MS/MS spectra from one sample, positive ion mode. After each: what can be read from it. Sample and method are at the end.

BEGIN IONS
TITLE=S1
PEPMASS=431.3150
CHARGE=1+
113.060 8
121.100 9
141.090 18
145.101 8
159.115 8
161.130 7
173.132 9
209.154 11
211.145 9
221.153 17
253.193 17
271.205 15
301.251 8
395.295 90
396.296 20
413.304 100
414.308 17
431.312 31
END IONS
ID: Ion formula C27H43O4+; adduct and structure open. Confidence 1.00. Eluted at 4.5 min.
Fragment ions: 113.060: C6H9O2+; 141.090: C8H13O2+; 145.101: C11H13+; 173.132: C13H17+; 209.154: C13H21O2+; 221.153: C14H21O2+; 271.205: C19H27O+; 301.251: C21H33O+; 395.295: C27H39O2+; 413.304: C27H41O3+; 431.312: C27H43O4+ precursor

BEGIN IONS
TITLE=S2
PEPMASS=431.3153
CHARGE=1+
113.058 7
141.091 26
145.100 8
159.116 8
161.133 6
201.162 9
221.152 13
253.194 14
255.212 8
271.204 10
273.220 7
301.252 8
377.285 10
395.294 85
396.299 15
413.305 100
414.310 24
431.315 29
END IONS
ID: Ion formula C27H43O4+; adduct and structure open. Confidence 1.00. Eluted at 4.5 min.
Fragment ions: 141.091: C8H13O2+; 145.100: C11H13+; 159.116: C12H15+; 221.152: C14H21O2+; 253.194: C19H25+; 271.204: C19H27O+; 273.220: C19H29O+; 301.252: C21H33O+; 377.285: C27H37O+; 395.294: C27H39O2+; 413.305: C27H41O3+; 431.315: C27H43O4+ precursor

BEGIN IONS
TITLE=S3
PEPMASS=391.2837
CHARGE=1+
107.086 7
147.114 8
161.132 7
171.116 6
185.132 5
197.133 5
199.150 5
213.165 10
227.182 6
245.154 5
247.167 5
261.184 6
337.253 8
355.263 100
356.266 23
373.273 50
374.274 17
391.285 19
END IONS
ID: Ion formula C24H39O4+; adduct and structure open. Class: Steroids and steroid derivatives. Confidence 1.00. Eluted at 4.8 min.
Fragment ions: 107.086: C8H11+; 161.132: C12H17+; 171.116: C13H15+; 185.132: C14H17+; 245.154: C16H21O2+; 247.167: C16H23O2+; 261.184: C17H25O2+; 337.253: C24H33O+; 355.263: C24H35O2+; 373.273: C24H37O3+; 391.285: C24H39O4+ precursor

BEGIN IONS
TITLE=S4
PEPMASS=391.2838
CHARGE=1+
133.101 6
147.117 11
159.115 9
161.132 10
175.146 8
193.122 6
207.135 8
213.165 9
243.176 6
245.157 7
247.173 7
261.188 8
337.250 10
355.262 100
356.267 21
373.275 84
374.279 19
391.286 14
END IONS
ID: Ion formula C24H39O4+; adduct and structure open. Confidence 1.00. Eluted at 4.8 min.
Fragment ions: 133.101: C10H13+; 147.117: C11H15+; 161.132: C12H17+; 193.122: C12H17O2+; 337.250: C24H33O+; 355.262: C24H35O2+; 373.275: C24H37O3+; 391.286: C24H39O4+ precursor

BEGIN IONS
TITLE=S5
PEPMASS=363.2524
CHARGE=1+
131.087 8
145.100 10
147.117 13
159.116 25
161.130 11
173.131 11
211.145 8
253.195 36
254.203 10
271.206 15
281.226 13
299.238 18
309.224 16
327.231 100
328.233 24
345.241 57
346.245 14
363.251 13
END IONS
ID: Ion formula C22H35O4+; adduct and structure open. Class: Steroids and steroid derivatives. Confidence 1.00. Eluted at 4.4 min.
Fragment ions: 147.117: C11H15+; 159.116: C12H15+; 253.195: C19H25+; 271.206: C19H27O+; 281.226: C21H29+; 299.238: C21H31O+; 327.231: C22H31O2+; 345.241: C22H33O3+; 363.251: C22H35O4+ precursor

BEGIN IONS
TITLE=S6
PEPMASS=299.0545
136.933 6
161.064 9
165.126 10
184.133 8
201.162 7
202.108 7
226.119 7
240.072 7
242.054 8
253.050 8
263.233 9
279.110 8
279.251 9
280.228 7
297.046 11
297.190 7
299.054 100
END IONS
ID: No confident match or formula. Eluted at 5.3 min.

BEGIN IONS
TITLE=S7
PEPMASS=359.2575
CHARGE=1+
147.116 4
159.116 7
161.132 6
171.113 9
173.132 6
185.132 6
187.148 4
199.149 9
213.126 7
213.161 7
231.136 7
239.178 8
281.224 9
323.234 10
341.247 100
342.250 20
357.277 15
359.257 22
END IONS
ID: Ion formula C23H35O3+; adduct and structure open. Class: Steroids and steroid derivatives. May be an in-source fragment. Confidence 1.00. Eluted at 5.1 min.
Fragment ions: 159.116: C12H15+; 161.132: C12H17+; 173.132: C13H17+; 185.132: C14H17+; 187.148: C14H19+; 213.126: C15H17O+; 231.136: C15H19O2+; 239.178: C18H23+; 341.247: C23H33O2+; 359.257: C23H35O3+ precursor

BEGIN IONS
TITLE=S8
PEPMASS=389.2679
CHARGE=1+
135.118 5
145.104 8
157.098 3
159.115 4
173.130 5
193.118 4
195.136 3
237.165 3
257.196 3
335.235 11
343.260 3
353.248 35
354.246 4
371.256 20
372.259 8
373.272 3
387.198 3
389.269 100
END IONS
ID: Ion formula C24H37O4+; adduct and structure open. Class: Steroids and steroid derivatives. Confidence 1.00. Eluted at 5.5 min.
Fragment ions: 195.136: C12H19O2+; 335.235: C24H31O+; 353.248: C24H33O2+; 371.256: C24H35O3+; 389.269: C24H37O4+ precursor
Candidates, with the chance of each: 22% CC(CCC(=O)O)C1CCC2C3C(O)C(O)C4CC(O)CCC4(C)C3CC(O)C12C as [M+H-2H2O]+; 5% 3,12-Diketocholanic acid, CC(CCC(=O)O)C1CCC2C3CCC4CC(=O)CCC4(C)C3CC(=O)C12C as [M+H]+; 4% 3beta,7alpha,12alpha-Trihydroxychol-5-en-24-oic Acid, CC(CCC(=O)O)C1CCC2C3C(O)C=C4CC(O)CCC4(C)C3CC(O)C12C as [M+H-H2O]+; 69% not listed

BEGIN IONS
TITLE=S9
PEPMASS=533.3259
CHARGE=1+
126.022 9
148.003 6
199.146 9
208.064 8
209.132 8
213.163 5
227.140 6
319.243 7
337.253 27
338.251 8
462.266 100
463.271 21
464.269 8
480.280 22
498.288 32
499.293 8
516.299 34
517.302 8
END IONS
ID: Level 3: C26H45NO7S | [M+NH4]+ | Taurocholic acid or isomer | CC(CCC(O)=NCCS(=O)(=O)O)C1CCC2C3C(O)CC4CC(O)CCC4(C)C3CC(O)C12C. Eluted at 4.5 min.
Fragment ions: 126.022: C2H8NO3S+; 208.064: C7H14NO4S+; 213.163: C16H21+; 319.243: C24H31+; 338.251: C20H36NOS+; 462.266: C26H40NO4S+; 498.288: C26H44NO6S+; 516.299: C26H46NO7S+

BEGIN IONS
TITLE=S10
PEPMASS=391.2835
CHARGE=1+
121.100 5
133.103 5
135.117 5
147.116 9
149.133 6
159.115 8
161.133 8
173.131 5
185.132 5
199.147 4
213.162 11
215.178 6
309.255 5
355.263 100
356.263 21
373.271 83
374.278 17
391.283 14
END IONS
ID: Ion formula C24H39O4+; adduct and structure open. Class: Steroids and steroid derivatives. Confidence 1.00. Eluted at 5.6 min.
Fragment ions: 135.117: C10H15+; 147.116: C11H15+; 149.133: C11H17+; 161.133: C12H17+; 173.131: C13H17+; 185.132: C14H17+; 199.147: C15H19+; 213.162: C16H21+; 215.178: C16H23+; 355.263: C24H35O2+; 373.271: C24H37O3+; 391.283: C24H39O4+ precursor

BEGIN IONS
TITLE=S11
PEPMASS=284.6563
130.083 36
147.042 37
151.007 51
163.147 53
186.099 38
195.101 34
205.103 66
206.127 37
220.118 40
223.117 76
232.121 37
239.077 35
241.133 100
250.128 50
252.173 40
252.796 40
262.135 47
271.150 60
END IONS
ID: No annotation. Eluted at 5.5 min.

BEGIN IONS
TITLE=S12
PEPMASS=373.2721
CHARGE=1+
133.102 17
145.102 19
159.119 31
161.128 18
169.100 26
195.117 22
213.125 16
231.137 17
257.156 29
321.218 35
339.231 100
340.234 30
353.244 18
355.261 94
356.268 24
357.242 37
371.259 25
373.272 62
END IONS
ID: Ion formula C24H37O3+; adduct and structure open. Confidence 0.95. Eluted at 4.6 min.
Fragment ions: 133.102: C10H13+; 169.100: C13H13+; 195.117: C15H15+; 231.137: C15H19O2+; 339.231: C23H31O2+; 355.261: C24H35O2+; 356.268: C24H36O2+•; 357.242: C23H33O3+; 373.272: C24H37O3+ precursor

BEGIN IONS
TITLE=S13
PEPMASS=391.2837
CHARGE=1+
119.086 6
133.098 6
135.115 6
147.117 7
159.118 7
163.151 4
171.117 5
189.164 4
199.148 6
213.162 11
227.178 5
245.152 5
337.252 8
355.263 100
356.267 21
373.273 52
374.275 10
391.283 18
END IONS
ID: Ion formula C24H39O4+; adduct and structure open. Class: Steroids and steroid derivatives. Confidence 1.00. Eluted at 5.6 min.
Fragment ions: 119.086: C9H11+; 147.117: C11H15+; 171.117: C13H15+; 189.164: C14H21+; 199.148: C15H19+; 213.162: C16H21+; 227.178: C17H23+; 337.252: C24H33O+; 355.263: C24H35O2+; 373.273: C24H37O3+; 391.283: C24H39O4+ precursor

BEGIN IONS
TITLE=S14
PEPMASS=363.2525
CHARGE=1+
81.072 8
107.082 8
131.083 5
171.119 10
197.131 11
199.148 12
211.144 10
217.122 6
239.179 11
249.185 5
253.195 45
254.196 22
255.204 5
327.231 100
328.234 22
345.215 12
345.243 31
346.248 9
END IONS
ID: Ion formula C22H35O4+; adduct and structure open. Confidence 1.00. Eluted at 5.0 min.
Fragment ions: 197.131: C15H17+; 199.148: C15H19+; 217.122: C14H17O2+; 249.185: C16H25O2+; 253.195: C19H25+; 327.231: C22H31O2+; 345.243: C22H33O3+

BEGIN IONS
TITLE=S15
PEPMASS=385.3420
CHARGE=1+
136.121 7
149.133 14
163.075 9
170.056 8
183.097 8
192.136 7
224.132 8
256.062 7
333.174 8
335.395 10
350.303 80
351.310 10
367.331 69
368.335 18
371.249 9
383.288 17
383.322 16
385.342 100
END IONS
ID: Ion formula C22H45N2O3+; adduct and structure open. Confidence 0.90. Eluted at 5.6 min.
Fragment ions: 149.133: C11H17+; 163.075: C10H11O2+; 350.303: C22H40NO2+; 367.331: C22H43N2O2+; 385.342: C22H45N2O3+ precursor

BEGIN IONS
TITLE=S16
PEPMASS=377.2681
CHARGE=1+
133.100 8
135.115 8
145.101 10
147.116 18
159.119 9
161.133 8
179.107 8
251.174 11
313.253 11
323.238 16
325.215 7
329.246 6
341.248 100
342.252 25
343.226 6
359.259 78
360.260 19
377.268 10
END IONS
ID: Likely formula C23H36O4 ([M+H]+, ion C23H37O4+). Class: Steroids and steroid derivatives. Confidence 0.78. Eluted at 4.5 min.
Fragment ions: 133.100: C10H13+; 145.101: C11H13+; 147.116: C11H15+; 161.133: C12H17+; 179.107: C11H15O2+; 313.253: C22H33O+; 325.215: C22H29O2+; 329.246: C22H33O2+; 341.248: C23H33O2+; 343.226: C22H31O3+; 359.259: C23H35O3+; 377.268: C23H37O4+ precursor

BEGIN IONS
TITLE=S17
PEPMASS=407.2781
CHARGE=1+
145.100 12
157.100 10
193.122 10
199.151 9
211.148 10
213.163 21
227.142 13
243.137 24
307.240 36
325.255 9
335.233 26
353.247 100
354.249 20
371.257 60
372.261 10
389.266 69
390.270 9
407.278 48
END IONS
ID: Level 3: C24H38O5 | [M+H]+ | 3-alpha-7-beta-12-keto or isomer | C(CC(C)C1CCC2C3C(O)CC4CC(O)CCC4(C)C3CC(=O)C12C)C(=O)O. Class: Lipids and lipid-like molecules / Steroids and steroid derivatives. Eluted at 5.1 min.
Fragment ions: 145.100: C11H13+; 157.100: C12H13+; 211.148: C16H19+; 213.163: C16H21+; 307.240: C23H31+; 353.247: C24H33O2+; 371.257: C24H35O3+; 389.266: C24H37O4+; 407.278: C24H39O5+ precursor

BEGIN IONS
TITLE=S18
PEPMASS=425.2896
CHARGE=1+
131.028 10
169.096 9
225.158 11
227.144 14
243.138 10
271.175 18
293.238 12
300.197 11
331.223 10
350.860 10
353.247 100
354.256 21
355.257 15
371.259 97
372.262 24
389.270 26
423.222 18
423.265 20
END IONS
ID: Ion formula C24H41O6+; adduct and structure open. Class: Steroids and steroid derivatives. Confidence 0.95. Eluted at 4.8 min.
Fragment ions: 353.247: C24H33O2+; 354.256: C24H34O2+•; 371.259: C24H35O3+

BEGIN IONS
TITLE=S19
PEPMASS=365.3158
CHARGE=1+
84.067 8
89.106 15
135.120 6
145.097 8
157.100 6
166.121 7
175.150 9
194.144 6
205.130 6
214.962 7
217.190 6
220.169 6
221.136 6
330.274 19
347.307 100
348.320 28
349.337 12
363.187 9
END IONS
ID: Ion formula C22H41N2O2+; adduct and structure open. Confidence 0.90. Eluted at 5.6 min.
Fragment ions: 145.097: C6H13N2O2+; 157.100: C12H13+; 217.190: C11H25N2O2+; 220.169: C14H22NO+; 347.307: C22H39N2O+

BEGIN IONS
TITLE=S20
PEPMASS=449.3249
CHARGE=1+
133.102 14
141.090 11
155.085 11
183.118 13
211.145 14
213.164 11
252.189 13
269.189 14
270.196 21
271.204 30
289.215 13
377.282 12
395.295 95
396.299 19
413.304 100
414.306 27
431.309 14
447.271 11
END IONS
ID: Ion formula C27H45O5+; adduct and structure open. Class: Steroids and steroid derivatives. Confidence 0.99. Eluted at 4.5 min.
Fragment ions: 133.102: C10H13+; 141.090: C8H13O2+; 155.085: C12H11+; 213.164: C16H21+; 271.204: C19H27O+; 289.215: C19H29O2+; 377.282: C27H37O+; 395.295: C27H39O2+; 413.304: C27H41O3+

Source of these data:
Organism: Mus musculus
Acquired on: maXis
This injection: health: autism spectrum disorder model
Dataset: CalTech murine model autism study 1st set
